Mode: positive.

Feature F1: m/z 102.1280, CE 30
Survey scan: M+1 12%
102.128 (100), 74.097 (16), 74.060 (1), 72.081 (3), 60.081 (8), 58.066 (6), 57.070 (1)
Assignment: The ion is C6H16N+. Class: Organonitrogen compounds. Confidence 1.00. Retention 8.2 min.
Annotated peaks: 102.128: C6H16N+ precursor | 74.097: C4H12N+ (loss of C2H4) | 72.081: C4H10N+ (loss of C2H6) | 60.081: C3H10N+ (loss of C3H6) | 58.066: C3H8N+ (loss of C3H8)

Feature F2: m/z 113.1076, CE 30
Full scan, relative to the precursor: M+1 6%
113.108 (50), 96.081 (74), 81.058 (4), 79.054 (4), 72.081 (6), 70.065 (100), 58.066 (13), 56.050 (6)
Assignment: C6H13N2+; most likely C6H12N2 as [M+H]+. No structure assigned. Confidence 0.96. Retention 8.2 min.
Annotated peaks: 113.108: C6H13N2+ precursor | 96.081: C6H10N+ (loss of NH3) | 72.081: C4H10N+ (loss of C2H3N) | 70.065: C4H8N+ (loss of C2H5N) | 58.066: C3H8N+ (loss of C3H5N) | 56.050: C3H6N+ (loss of C3H7N)

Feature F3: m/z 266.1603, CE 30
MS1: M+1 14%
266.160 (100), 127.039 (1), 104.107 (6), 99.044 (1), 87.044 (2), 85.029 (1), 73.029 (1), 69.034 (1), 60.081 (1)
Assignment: The ion is C11H24NO6+. Confidence 1.00. Retention 8.2 min.
Annotated peaks: 266.160: C11H24NO6+ precursor | 127.039: C6H7O3+ (loss of C5H17NO3) | 104.107: C5H14NO+ (loss of C6H10O5) | 99.044: C5H7O2+ (loss of C6H17NO4) | 87.044: C4H7O2+ (loss of C7H17NO4) | 85.029: C4H5O2+ (loss of C7H19NO4) | 73.029: C3H5O2+ (loss of C8H19NO4) | 69.034: C4H5O+ (loss of C7H19NO5) | 60.081: C3H10N+

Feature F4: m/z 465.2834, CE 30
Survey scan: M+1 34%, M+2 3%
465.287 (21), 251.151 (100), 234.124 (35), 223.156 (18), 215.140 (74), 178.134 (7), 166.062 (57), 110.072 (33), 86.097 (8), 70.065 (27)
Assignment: C22H37N6O5+; most likely C22H36N6O5 as [M+H]+. No structure assigned. Class: Polypeptides. Confidence 1.00. Retention 8.2 min.
Structure candidates for C22H36N6O5 [M+H]+, most likely first: CC(C)CC(N)C(=O)NC(Cc1cnc[nH]1)C(=O)N1CCCC1C(=O)NC(C(=O)O)C(C)C (in silico): 12% | CCC(C)C(N)C(=O)NC(Cc1cnc[nH]1)C(=O)N1CCCC1C(=O)NC(C(=O)O)C(C)C (in silico): 5% | not listed: 83%
Annotated peaks: 465.287: C22H37N6O5+ precursor | 251.151: C12H19N4O2+ | 234.124: C12H16N3O2+ | 223.156: C11H19N4O+ | 215.140: C10H19N2O3+ | 178.134: C10H16N3+ | 166.062: C7H8N3O2+ | 110.072: C5H8N3+ | 86.097: C5H12N+ | 70.065: C4H8N+

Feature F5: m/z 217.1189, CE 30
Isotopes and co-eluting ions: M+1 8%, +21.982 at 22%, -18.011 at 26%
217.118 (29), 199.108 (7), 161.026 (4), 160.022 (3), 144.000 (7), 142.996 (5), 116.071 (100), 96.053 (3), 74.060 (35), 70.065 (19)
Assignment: [M+H]+ of C9H16N2O4. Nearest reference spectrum H-thr-pro-oh, CC(O)C(N)C(=O)N1CCCC1C(=O)O; the fit is partial, so an isomer is as likely. Retention 8.3 min.
Annotated peaks: 217.118: C9H17N2O4+ precursor | 199.108: C9H15N2O3+ (loss of H2O) | 116.071: C5H10NO2+ (loss of C4H7NO2) | 74.060: C3H8NO+ (loss of C6H9NO3) | 70.065: C4H8N+ (loss of C5H9NO4)

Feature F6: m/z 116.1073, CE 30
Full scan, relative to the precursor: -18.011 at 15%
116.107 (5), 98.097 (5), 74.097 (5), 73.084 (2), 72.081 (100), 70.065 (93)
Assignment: The ion is C6H14NO+. Confidence 1.00. Retention 8.3 min.
Annotated peaks: 116.107: C6H14NO+ precursor | 98.097: C6H12N+ (loss of H2O) | 74.097: C4H12N+ (loss of C2H2O) | 72.081: C4H10N+ (loss of C2H4O) | 70.065: C4H8N+ (loss of C2H6O)

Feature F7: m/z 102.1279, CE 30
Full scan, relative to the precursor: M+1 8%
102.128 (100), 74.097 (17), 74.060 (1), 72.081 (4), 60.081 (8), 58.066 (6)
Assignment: The ion is C6H16N+. Confidence 1.00. Retention 8.3 min.
Annotated peaks: 102.128: C6H16N+ precursor | 74.097: C4H12N+ (loss of C2H4) | 72.081: C4H10N+ (loss of C2H6) | 60.081: C3H10N+ (loss of C3H6) | 58.066: C3H8N+ (loss of C3H8)

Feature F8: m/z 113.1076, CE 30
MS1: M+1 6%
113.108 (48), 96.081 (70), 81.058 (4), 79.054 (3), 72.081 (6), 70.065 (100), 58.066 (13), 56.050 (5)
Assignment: C6H13N2+; most likely C6H12N2 as [M+H]+. No structure assigned. Confidence 0.96. Retention 8.3 min.
Annotated peaks: 113.108: C6H13N2+ precursor | 96.081: C6H10N+ (loss of NH3) | 72.081: C4H10N+ (loss of C2H3N) | 70.065: C4H8N+ (loss of C2H5N) | 58.066: C3H8N+ (loss of C3H5N) | 56.050: C3H6N+ (loss of C3H7N)

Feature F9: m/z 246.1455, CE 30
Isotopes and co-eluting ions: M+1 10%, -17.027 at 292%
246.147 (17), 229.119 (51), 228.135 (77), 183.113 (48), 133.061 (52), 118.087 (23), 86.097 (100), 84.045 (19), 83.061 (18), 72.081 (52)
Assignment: The ion is C10H20N3O4+. Another ion of the same compound would help confirm this. Confidence 0.97. Retention 8.3 min.
Annotated peaks: 246.147: C10H20N3O4+ precursor | 229.119: C10H17N2O4+ (loss of NH3) | 228.135: C10H18N3O3+ (loss of H2O) | 183.113: C9H15N2O2+ (loss of CH5NO2) | 133.061: C4H9N2O3+ (loss of C6H11NO) | 118.087: C5H12NO2+ (loss of C5H8N2O2) | 86.097: C5H12N+ (loss of C5H8N2O4) | 84.045: C4H6NO+ (loss of C6H14N2O3) | 83.061: C4H7N2+ (loss of C6H13NO4) | 72.081: C4H10N+ (loss of C6H10N2O4)

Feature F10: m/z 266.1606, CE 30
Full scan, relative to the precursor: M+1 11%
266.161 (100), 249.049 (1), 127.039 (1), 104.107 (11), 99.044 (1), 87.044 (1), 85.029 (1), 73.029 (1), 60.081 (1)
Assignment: The ion is C11H24NO6+. Confidence 1.00. Retention 8.3 min.
Annotated peaks: 266.161: C11H24NO6+ precursor | 127.039: C6H7O3+ (loss of C5H17NO3) | 104.107: C5H14NO+ (loss of C6H10O5) | 99.044: C5H7O2+ (loss of C6H17NO4) | 87.044: C4H7O2+ (loss of C7H17NO4) | 85.029: C4H5O2+ (loss of C7H19NO4) | 73.029: C3H5O2+ (loss of C8H19NO4) | 60.081: C3H10N+

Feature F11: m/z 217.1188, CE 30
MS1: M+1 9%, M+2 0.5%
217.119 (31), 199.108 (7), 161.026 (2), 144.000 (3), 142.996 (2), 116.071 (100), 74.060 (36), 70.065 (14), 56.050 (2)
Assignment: [M+H]+ of C9H16N2O4. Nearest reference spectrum H-thr-pro-oh, CC(O)C(N)C(=O)N1CCCC1C(=O)O; the fit is partial, so an isomer is as likely. Retention 8.3 min.
Annotated peaks: 217.119: C9H17N2O4+ precursor | 199.108: C9H15N2O3+ (loss of H2O) | 116.071: C5H10NO2+ (loss of C4H7NO2) | 74.060: C3H8NO+ (loss of C6H9NO3) | 70.065: C4H8N+ (loss of C5H9NO4) | 56.050: C3H6N+ (loss of C6H11NO4)

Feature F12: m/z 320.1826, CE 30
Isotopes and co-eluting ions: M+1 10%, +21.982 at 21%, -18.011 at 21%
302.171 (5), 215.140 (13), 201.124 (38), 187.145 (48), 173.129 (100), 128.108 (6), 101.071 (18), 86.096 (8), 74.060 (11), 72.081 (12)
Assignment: C13H26N3O6+; most likely C13H25N3O6 as [M+H]+. No structure assigned. Confidence 0.98. Retention 8.3 min.
Structure candidates for C13H25N3O6 [M+H]+, most likely first: Thr-Leu-Ser, CC(C)CC(NC(=O)C(N)C(C)O)C(=O)NC(CO)C(=O)O: 6% | Ser-Leu-Thr, CC(C)CC(NC(=O)C(N)CO)C(=O)NC(C(=O)O)C(C)O: 4% | not listed: 90%
Annotated peaks: 302.171: C13H24N3O5+ (loss of H2O) | 215.140: C10H19N2O3+ (loss of C3H7NO3) | 201.124: C9H17N2O3+ (loss of C4H9NO3) | 187.145: C9H19N2O2+ (loss of C4H7NO4) | 173.129: C8H17N2O2+ (loss of C5H9NO4) | 128.108: C7H14NO+ (loss of C6H12N2O5) | 101.071: C4H9N2O+ | 86.096: C5H12N+ | 74.060: C3H8NO+ | 72.081: C4H10N+

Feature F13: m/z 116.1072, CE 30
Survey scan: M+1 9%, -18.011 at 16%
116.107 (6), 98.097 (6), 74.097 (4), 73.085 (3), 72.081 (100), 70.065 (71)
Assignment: The ion is C6H14NO+. Confidence 1.00. Retention 8.3 min.
Annotated peaks: 116.107: C6H14NO+ precursor | 98.097: C6H12N+ (loss of H2O) | 74.097: C4H12N+ (loss of C2H2O) | 72.081: C4H10N+ (loss of C2H4O) | 70.065: C4H8N+ (loss of C2H6O)

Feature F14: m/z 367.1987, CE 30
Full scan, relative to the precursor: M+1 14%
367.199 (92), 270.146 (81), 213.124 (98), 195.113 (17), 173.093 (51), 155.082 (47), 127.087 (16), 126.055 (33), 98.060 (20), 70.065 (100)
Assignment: C17H27N4O5+; most likely C17H26N4O5 as [M+H]+. No structure assigned. Confidence 0.99. Retention 8.3 min.
Structure candidates for C17H26N4O5 [M+H]+, most likely first: O=C(O)CNC(=O)C1CCCN1C(=O)C1CCCN1C(=O)C1CCCN1 (in silico): 9% | O=C(O)C1CCCN1C(=O)CNC(=O)C1CCCN1C(=O)C1CCCN1 (in silico): 7% | not listed: 84%
Annotated peaks: 367.199: C17H27N4O5+ precursor | 270.146: C12H20N3O4+ (loss of C5H7NO) | 213.124: C10H17N2O3+ (loss of C7H10N2O2) | 195.113: C10H15N2O2+ (loss of C7H12N2O3) | 173.093: C7H13N2O3+ (loss of C10H14N2O2) | 155.082: C7H11N2O2+ | 127.087: C6H11N2O+ | 126.055: C6H8NO2+ | 98.060: C5H8NO+ | 70.065: C4H8N+

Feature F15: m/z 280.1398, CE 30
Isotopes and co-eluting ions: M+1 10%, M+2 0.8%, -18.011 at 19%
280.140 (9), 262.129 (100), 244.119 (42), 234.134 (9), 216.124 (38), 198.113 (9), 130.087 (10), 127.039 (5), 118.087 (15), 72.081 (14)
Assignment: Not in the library, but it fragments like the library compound (CC(C)CC(NC(C=O)C(O)C(O)C(O)CO)C(=O)O) offset by -14.0157 = -CH2. (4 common, 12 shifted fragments) So [M+H]+ of C11H21NO7. Likely change: one CH2 fewer (demethylated form or lower homolog). Treat the relationship as a lead only. Retention 8.3 min.
Annotated peaks: 280.140: C11H22NO7+ precursor | 262.129: C11H20NO6+ (loss of H2O) | 244.119: C11H18NO5+ (loss of 2 H2O) | 234.134: C10H20NO5+ (loss of CH2O2) | 216.124: C10H18NO4+ (loss of CH2O2 + H2O) | 198.113: C10H16NO3+ (loss of CH6O4) | 127.039: C6H7O3+ (loss of C5H15NO4) | 118.087: C5H12NO2+ (loss of C6H10O5) | 72.081: C4H10N+

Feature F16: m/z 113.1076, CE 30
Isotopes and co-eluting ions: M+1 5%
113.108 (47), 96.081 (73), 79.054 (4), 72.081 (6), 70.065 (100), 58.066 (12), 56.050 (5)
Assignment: C6H13N2+; most likely C6H12N2 as [M+H]+. No structure assigned. Confidence 0.96. Retention 8.4 min.
Annotated peaks: 113.108: C6H13N2+ precursor | 96.081: C6H10N+ (loss of NH3) | 72.081: C4H10N+ (loss of C2H3N) | 70.065: C4H8N+ (loss of C2H5N) | 58.066: C3H8N+ (loss of C3H5N) | 56.050: C3H6N+ (loss of C3H7N)

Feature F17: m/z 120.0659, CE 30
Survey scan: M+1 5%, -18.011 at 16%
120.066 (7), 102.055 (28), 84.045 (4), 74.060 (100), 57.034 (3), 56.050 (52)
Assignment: The ion is C4H10NO3+. Confidence 1.00. Retention 8.4 min.
Annotated peaks: 120.066: C4H10NO3+ precursor | 102.055: C4H8NO2+ (loss of H2O) | 74.060: C3H8NO+ (loss of CH2O2) | 56.050: C3H6N+ (loss of CH2O2 + H2O)

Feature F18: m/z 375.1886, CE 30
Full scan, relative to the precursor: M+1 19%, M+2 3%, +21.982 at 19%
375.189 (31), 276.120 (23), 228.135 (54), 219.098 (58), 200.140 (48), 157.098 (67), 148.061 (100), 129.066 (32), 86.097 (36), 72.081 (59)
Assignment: C15H27N4O7+; most likely C15H26N4O7 as [M+H]+. No structure assigned. Confidence 1.00. Retention 8.4 min.
Structure candidates for C15H26N4O7 [M+H]+, most likely first: CC(NC(=O)CNC(=O)C(N)C(C)C)C(=O)NC(CCC(=O)O)C(=O)O (in silico): 22% | not listed: 78%
Annotated peaks: 375.189: C15H27N4O7+ precursor | 276.120: C10H18N3O6+ (loss of C5H9NO) | 228.135: C10H18N3O3+ (loss of C5H9NO4) | 219.098: C8H15N2O5+ (loss of C7H12N2O2) | 200.140: C9H18N3O2+ (loss of C6H9NO5) | 157.098: C7H13N2O2+ | 148.061: C5H10NO4+ | 129.066: C5H9N2O2+ | 86.097: C5H12N+ | 72.081: C4H10N+

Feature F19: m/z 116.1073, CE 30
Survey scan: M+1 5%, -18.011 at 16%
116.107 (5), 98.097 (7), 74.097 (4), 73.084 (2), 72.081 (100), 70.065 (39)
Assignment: The ion is C6H14NO+. Confidence 1.00. Retention 8.4 min.
Annotated peaks: 116.107: C6H14NO+ precursor | 98.097: C6H12N+ (loss of H2O) | 72.081: C4H10N+ (loss of C2H4O) | 70.065: C4H8N+ (loss of C2H6O)

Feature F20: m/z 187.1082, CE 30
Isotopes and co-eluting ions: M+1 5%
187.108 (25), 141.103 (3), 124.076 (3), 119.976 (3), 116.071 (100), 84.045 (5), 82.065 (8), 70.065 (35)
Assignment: The ion is C8H15N2O3+. Confidence 1.00. Retention 8.4 min.
Annotated peaks: 187.108: C8H15N2O3+ precursor | 116.071: C5H10NO2+ (loss of C3H5NO) | 84.045: C4H6NO+ (loss of C4H9NO2) | 82.065: C5H8N+ (loss of C3H7NO3) | 70.065: C4H8N+ (loss of C4H7NO3)

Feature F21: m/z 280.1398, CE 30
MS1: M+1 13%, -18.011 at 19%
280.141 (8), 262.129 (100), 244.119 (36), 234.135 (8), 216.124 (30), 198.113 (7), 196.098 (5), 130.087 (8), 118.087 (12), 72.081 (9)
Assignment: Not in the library, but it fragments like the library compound (CC(C)CC(NC(C=O)C(O)C(O)C(O)CO)C(=O)O) offset by -14.0157 = -CH2. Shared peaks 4, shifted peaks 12. Ion C11H22NO7+, neutral C11H21NO7. Probably one CH2 fewer (demethylated form or lower homolog); the site is not known. Treat the relationship as a lead only. Retention 8.4 min.
Annotated peaks: 280.141: C11H22NO7+ precursor | 262.129: C11H20NO6+ (loss of H2O) | 244.119: C11H18NO5+ (loss of 2 H2O) | 234.135: C10H20NO5+ (loss of CH2O2) | 216.124: C10H18NO4+ (loss of CH2O2 + H2O) | 198.113: C10H16NO3+ (loss of CH6O4) | 196.098: C10H14NO3+ (loss of CH8O4) | 118.087: C5H12NO2+ (loss of C6H10O5) | 72.081: C4H10N+

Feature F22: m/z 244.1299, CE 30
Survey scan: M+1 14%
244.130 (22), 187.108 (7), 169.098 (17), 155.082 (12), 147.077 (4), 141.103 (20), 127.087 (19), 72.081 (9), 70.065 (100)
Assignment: The ion is C10H18N3O4+. Confidence 1.00. Retention 8.4 min.
Annotated peaks: 244.130: C10H18N3O4+ precursor | 187.108: C8H15N2O3+ (loss of C2H3NO) | 169.098: C8H13N2O2+ (loss of C2H5NO2) | 155.082: C7H11N2O2+ (loss of C3H7NO2) | 147.077: C5H11N2O3+ (loss of C5H7NO) | 141.103: C7H13N2O+ (loss of C3H5NO3) | 127.087: C6H11N2O+ (loss of C4H7NO3) | 72.081: C4H10N+ (loss of C6H8N2O4) | 70.065: C4H8N+ (loss of C6H10N2O4)

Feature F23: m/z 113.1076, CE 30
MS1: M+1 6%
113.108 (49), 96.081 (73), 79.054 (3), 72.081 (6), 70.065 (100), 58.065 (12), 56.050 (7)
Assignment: C6H13N2+; most likely C6H12N2 as [M+H]+. No structure assigned. Confidence 0.96. Retention 8.4 min.
Annotated peaks: 113.108: C6H13N2+ precursor | 96.081: C6H10N+ (loss of NH3) | 72.081: C4H10N+ (loss of C2H3N) | 70.065: C4H8N+ (loss of C2H5N) | 58.065: C3H8N+ (loss of C3H5N) | 56.050: C3H6N+ (loss of C3H7N)

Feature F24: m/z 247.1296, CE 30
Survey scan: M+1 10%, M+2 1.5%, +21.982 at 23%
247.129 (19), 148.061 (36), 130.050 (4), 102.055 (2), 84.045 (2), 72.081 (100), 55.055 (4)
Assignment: Level 2: Val-Glu | C10H18N2O5 | [M+H]+ | CC(C)C(N)C(=O)NC(CCC(=O)O)C(=O)O. Retention 8.4 min.
Annotated peaks: 247.129: C10H19N2O5+ precursor | 148.061: C5H10NO4+ (piece *NC(CCC(=O)O)C(=O)O) | 130.050: C5H8NO3+ (loss of C5H11NO2) | 102.055: C4H8NO2+ (loss of C6H11NO3) | 84.045: C4H6NO+ (loss of C6H13NO4) | 72.081: C4H10N+ valine immonium | 55.055: C4H7+ (loss of C6H12N2O5)

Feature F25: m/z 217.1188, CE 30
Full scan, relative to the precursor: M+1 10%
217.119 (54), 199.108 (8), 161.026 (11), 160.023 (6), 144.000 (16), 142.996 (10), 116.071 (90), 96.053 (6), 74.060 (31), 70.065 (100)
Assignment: Level 3: C9H16N2O4 | [M+H]+ | H-thr-pro-oh or isomer | C(N)(C(=O)N1CCCC1C(=O)O)C(C)O. Retention 8.4 min.
Annotated peaks: 217.119: C9H17N2O4+ precursor | 199.108: C9H15N2O3+ (loss of H2O) | 116.071: C5H10NO2+ (loss of C4H7NO2) | 74.060: C3H8NO+ (loss of C6H9NO3) | 70.065: C4H8N+ (loss of C5H9NO4)

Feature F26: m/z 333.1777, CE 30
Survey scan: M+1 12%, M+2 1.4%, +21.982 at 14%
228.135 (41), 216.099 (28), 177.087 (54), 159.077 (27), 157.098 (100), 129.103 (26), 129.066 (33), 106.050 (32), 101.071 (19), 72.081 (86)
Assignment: C13H25N4O6+; most likely C13H24N4O6 as [M+H]+. No structure assigned. Class: Polypeptides. Confidence 1.00. Retention 8.4 min.
Structure candidates for C13H24N4O6 [M+H]+, most likely first: CC(NC(=O)CNC(=O)C(N)C(C)C)C(=O)NC(CO)C(=O)O (in silico): 22% | not listed: 78%
Annotated peaks: 228.135: C10H18N3O3+ (loss of C3H7NO3) | 216.099: C8H14N3O4+ (loss of C5H11NO2) | 177.087: C6H13N2O4+ (loss of C7H12N2O2) | 159.077: C6H11N2O3+ (loss of C7H14N2O3) | 157.098: C7H13N2O2+ (loss of C6H12N2O4) | 129.103: C6H13N2O+ | 129.066: C5H9N2O2+ | 106.050: C3H8NO3+ | 101.071: C4H9N2O+ | 72.081: C4H10N+

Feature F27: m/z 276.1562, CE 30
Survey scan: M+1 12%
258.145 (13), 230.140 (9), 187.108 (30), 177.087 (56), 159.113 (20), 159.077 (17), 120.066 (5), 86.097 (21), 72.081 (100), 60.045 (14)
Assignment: C11H22N3O5+; most likely C11H21N3O5 as [M+H]+. No structure assigned. Confidence 0.91. Retention 8.4 min.
Annotated peaks: 258.145: C11H20N3O4+ (loss of H2O) | 187.108: C8H15N2O3+ (loss of C3H7NO2) | 177.087: C6H13N2O4+ (loss of C5H9NO) | 159.113: C7H15N2O2+ (loss of C4H7NO3) | 159.077: C6H11N2O3+ (loss of C5H11NO2) | 120.066: C4H10NO3+ (loss of C7H12N2O2) | 86.097: C5H12N+ (loss of C6H10N2O5) | 72.081: C4H10N+ | 60.045: C2H6NO+

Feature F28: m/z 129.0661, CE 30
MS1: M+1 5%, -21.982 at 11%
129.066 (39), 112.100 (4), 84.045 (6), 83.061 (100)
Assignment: The ion is C5H9N2O2+. Possibly formed in the source. Confidence 0.99. Retention 8.4 min.
Annotated peaks: 129.066: C5H9N2O2+ precursor | 84.045: C4H6NO+ (loss of CH3NO) | 83.061: C4H7N2+ (loss of CH2O2)

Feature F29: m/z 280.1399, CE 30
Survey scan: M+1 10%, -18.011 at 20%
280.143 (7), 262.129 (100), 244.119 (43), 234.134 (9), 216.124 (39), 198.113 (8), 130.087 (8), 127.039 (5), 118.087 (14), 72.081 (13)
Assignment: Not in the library, but it fragments like a known compound (CC(C)CC(NC(C=O)C(O)C(O)C(O)CO)C(=O)O) offset by -14.0157 = -CH2. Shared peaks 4, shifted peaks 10. So [M+H]+ of C11H21NO7. Most simply one CH2 fewer (demethylated form or lower homolog), position undetermined. Treat the relationship as a lead only. Retention 8.5 min.
Annotated peaks: 280.143: C11H22NO7+ precursor | 262.129: C11H20NO6+ (loss of H2O) | 244.119: C11H18NO5+ (loss of 2 H2O) | 234.134: C10H20NO5+ (loss of CH2O2) | 216.124: C10H18NO4+ (loss of CH2O2 + H2O) | 198.113: C10H16NO3+ (loss of CH6O4) | 127.039: C6H7O3+ (loss of C5H15NO4) | 118.087: C5H12NO2+ (loss of C6H10O5) | 72.081: C4H10N+

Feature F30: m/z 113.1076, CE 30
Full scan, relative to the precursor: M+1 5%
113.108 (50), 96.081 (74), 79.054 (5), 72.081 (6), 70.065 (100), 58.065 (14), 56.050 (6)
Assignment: C6H13N2+; most likely C6H12N2 as [M+H]+. No structure assigned. Confidence 0.96. Retention 8.5 min.
Annotated peaks: 113.108: C6H13N2+ precursor | 96.081: C6H10N+ (loss of NH3) | 72.081: C4H10N+ (loss of C2H3N) | 70.065: C4H8N+ (loss of C2H5N) | 58.065: C3H8N+ (loss of C3H5N) | 56.050: C3H6N+ (loss of C3H7N)

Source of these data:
Sample origin: Homo sapiens
Mass spectrometer: Thermo Q Exactive Plus Orbitrap
Run details: method: HILIC, positive mode; time: time point 11; material: jejunum lumen supernatant; factor: Time point 11
Dataset: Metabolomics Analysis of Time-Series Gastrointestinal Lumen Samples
